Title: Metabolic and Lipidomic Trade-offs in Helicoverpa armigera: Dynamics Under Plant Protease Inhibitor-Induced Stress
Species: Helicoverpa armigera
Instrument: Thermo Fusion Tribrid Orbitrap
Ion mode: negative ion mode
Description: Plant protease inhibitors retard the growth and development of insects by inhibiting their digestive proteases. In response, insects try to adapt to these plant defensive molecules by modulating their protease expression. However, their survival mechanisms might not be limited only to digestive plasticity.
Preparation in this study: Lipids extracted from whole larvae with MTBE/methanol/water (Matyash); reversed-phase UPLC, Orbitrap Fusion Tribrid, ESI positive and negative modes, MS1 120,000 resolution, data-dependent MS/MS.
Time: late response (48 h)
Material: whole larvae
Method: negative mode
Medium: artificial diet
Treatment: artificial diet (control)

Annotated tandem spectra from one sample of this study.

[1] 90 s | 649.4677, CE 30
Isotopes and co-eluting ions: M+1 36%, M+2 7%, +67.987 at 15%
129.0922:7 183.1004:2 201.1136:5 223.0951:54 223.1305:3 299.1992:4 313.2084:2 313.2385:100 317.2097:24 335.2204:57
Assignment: Ion formula C36H66NaO8-; adduct and structure open. Another ion of the same compound would help confirm this.

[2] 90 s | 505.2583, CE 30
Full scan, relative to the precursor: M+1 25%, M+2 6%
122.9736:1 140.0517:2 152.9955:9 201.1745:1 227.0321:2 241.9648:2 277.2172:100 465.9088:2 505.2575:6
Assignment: Lipid: LPG 18:3 (C24H43O9P, [M-H]-). Double-bond position and branching are not determined.

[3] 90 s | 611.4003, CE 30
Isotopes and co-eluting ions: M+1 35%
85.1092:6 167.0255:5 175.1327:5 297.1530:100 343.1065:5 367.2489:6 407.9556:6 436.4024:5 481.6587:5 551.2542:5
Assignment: No confident match or formula.

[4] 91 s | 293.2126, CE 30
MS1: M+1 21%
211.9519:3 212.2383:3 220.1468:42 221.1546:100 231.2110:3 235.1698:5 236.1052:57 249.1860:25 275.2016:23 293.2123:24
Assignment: C18H29O3-; most likely C18H30O3 as [M-H]-. No structure assigned.

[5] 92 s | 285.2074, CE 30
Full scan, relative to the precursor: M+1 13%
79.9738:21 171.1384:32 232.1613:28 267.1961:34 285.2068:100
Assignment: Ion formula C16H29O4-; adduct and structure open.
Chance of each structure for C16H30O4 [M-H]-: 16-hydroxy-8-oxohexadecanoic acid, O=C(O)CCCCCCC(=O)CCCCCCCCO: 0.14; other: 0.86
